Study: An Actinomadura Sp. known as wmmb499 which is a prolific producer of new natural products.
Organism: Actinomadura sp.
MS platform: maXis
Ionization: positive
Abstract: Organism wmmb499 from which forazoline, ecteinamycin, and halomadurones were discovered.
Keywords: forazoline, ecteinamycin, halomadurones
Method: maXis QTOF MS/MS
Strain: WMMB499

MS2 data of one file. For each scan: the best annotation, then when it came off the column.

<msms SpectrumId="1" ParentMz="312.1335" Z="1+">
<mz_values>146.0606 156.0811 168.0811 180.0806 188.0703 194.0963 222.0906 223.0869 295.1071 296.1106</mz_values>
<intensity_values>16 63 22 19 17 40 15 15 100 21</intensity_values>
<annotation>"C9H8NO+ (loss of C8H10N2O2)" "C11H10N+ (loss of C6H8N2O3)" "C12H10N+ (loss of C5H8N2O3)" "C13H10N+ (loss of C4H8N2O3)" "C11H10NO2+ (loss of C6H8N2O)" "C14H12N+ (loss of C3H6N2O3)" "C15H12NO+ (loss of C2H6N2O2)" "C14H11N2O+ (loss of C3H7NO2)" "C17H15N2O3+ (loss of NH3)" ""</annotation>
</msms>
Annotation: C17H18N3O3+; most likely C17H17N3O3 as [M+H]+. No structure assigned. (p = 0.96). tR 413 s.

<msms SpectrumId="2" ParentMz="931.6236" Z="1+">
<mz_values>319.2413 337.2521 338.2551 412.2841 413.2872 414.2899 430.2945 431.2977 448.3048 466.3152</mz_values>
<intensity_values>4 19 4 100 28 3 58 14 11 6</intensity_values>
<annotation>"" "C24H33O+" "" "C26H38NO3+" "" "" "C26H40NO4+" "" "C26H42NO5+" "C26H44NO6+"</annotation>
</msms>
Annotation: Ion formula C52H87N2O12+; adduct and structure open. Likely class: Steroids and steroid derivatives. (p = 1.00). tR 591 s.
Ranked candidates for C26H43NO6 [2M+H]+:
- 0.30 glycocholic acid, CC(CCC(=O)NCC(=O)O)C1CCC2C3C(O)CC4CC(O)CCC4(C)C3CC(O)C12C
- 0.70 not listed

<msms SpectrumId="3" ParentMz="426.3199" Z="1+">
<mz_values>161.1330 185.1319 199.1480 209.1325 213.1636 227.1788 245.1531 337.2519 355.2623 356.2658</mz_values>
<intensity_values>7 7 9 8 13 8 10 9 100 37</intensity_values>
<annotation>"C12H17+" "C14H17+" "C15H19+" "C16H17+" "C16H21+" "C17H23+ (loss of C7H21NO5)" "" "C24H33O+ (loss of H11NO4)" "C24H35O2+ (loss of H9NO3)" ""</annotation>
</msms>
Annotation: cholic acid, CC(CCC(=O)O)C1CCC2C3C(O)CC4CC(O)CCC4(C)C3CC(O)C12C or a close isomer (C24H40O5, [M+NH4]+). (p = 0.96). tR 640 s.
Ranked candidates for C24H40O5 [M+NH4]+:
- 0.44 cholic acid, CC(CCC(=O)O)C1CCC2C3C(O)CC4CC(O)CCC4(C)C3CC(O)C12C
- 0.10 Muricholic acid, CC(CCC(=O)O)C1CCC2C3C(O)C(O)C4CC(O)CCC4(C)C3CCC12C
- 0.07 CC(CCC(=O)O)C1C(O)CC2C3C(O)CC4CCCCC4(C)C3CC(O)C21C
- 0.05 CC(CCC(=O)O)C1CC(O)C2C3CCC4CC(O)CCC4(C)C3C(O)CC12C
- 0.04 1,3,12-Trihydroxycholan-24-oic acid, CC(CCC(=O)O)C1CCC2C3CCC4CC(O)CC(O)C4(C)C3CC(O)C12C
- 0.30 not listed

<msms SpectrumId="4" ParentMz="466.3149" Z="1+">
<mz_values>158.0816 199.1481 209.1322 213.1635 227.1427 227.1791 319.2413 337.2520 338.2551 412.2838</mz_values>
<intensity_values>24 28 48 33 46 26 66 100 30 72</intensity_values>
<annotation>"C7H12NO3+" "C15H19+" "C16H17+" "C16H21+" "C16H19O+" "C17H23+" "C24H31+ (loss of C2H13NO6)" "C24H33O+ (loss of C2H11NO5)" "" "C26H38NO3+ (loss of 3 H2O)"</annotation>
</msms>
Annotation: Level 3: C26H43NO6 | [M+H]+ | glycocholic acid or isomer | CC(CCC(=O)NCC(=O)O)C1CCC2C3C(O)CC4CC(O)CCC4(C)C3CC(O)C12C. tR 599 s.

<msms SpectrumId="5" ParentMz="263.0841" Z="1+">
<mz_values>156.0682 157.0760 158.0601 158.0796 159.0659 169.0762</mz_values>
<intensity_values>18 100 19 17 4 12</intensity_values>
<annotation>"C10H8N2+•" "C10H9N2+ (loss of C3H6O2S)" "C10H8NO+ (loss of C3H7NOS)" "" "" "C11H9N2+ (loss of C2H6O2S)"</annotation>
</msms>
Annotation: C13H15N2O2S+; most likely C13H14N2O2S as [M+H]+. No structure assigned. (p = 0.80). tR 374 s.
Ranked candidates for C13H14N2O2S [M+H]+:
- 0.22 COc1cc(-c2ccccn2)nc(CO)c1SC
- 0.78 not listed

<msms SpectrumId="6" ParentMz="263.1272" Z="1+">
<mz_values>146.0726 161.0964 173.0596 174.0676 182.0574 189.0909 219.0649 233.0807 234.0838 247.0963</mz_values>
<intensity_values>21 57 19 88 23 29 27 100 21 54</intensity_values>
<annotation>"C10H10O+•" "C11H13O+ (loss of C4H6O3)" "C11H9O2+ (loss of C4H10O2)" "C11H10O2+•" "C9H10O4+•" "C12H13O2+ (loss of C3H6O2)" "C12H11O4+ (loss of C3H8)" "C13H13O4+ (loss of C2H6)" "" "C14H15O4+ (loss of CH4)"</annotation>
</msms>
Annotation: C15H19O4+; most likely C15H18O4 as [M+H]+. No structure assigned. (p = 0.95). tR 521 s.

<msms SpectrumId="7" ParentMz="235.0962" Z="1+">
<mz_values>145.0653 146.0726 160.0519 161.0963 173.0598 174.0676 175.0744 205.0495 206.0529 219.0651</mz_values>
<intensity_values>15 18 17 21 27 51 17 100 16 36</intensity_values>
<annotation>"C10H9O+ (loss of C3H6O3)" "C10H10O+•" "C10H8O2+•" "C11H13O+ (loss of C2H2O3)" "C11H9O2+ (loss of C2H6O2)" "C11H10O2+•" "C11H11O2+ (loss of C2H4O2)" "C11H9O4+ (loss of C2H6)" "" "C12H11O4+ (loss of CH4)"</annotation>
</msms>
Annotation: C13H15O4+; most likely C13H14O4 as [M+H]+. No structure assigned. (p = 0.95). tR 463 s.

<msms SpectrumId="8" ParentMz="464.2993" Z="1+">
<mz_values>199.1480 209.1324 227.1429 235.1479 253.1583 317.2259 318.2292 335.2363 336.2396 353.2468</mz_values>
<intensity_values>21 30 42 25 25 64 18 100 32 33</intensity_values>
<annotation>"C15H19+" "C16H17+" "C16H19O+" "C18H19+" "C18H21O+" "C24H29+ (loss of C2H13NO6)" "" "C24H31O+ (loss of C2H11NO5)" "" "C24H33O2+ (loss of C2H9NO4)"</annotation>
</msms>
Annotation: C26H42NO6+; most likely C26H41NO6 as [M+H]+. No structure assigned. (p = 0.94). tR 514 s.
Ranked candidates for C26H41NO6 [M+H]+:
- 0.49 7-oxo-glycodeoxycholate, CC(CCC(=O)NCC(=O)O)C1CCC2C3C(=O)CC4CC(O)CCC4(C)C3CC(O)C12C
- 0.51 not listed

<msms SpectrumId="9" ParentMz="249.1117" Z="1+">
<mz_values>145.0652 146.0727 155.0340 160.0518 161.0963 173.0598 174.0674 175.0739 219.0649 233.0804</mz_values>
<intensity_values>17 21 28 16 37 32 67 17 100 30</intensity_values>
<annotation>"C10H9O+ (loss of C4H8O3)" "C10H10O+•" "C7H7O4+ (loss of C7H10)" "C10H8O2+•" "C11H13O+ (loss of C3H4O3)" "C11H9O2+ (loss of C3H8O2)" "C11H10O2+•" "" "C12H11O4+ (loss of C2H6)" "C13H13O4+ (loss of CH4)"</annotation>
</msms>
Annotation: C14H17O4+; most likely C14H16O4 as [M+H]+. No structure assigned. (p = 0.91). tR 553 s.
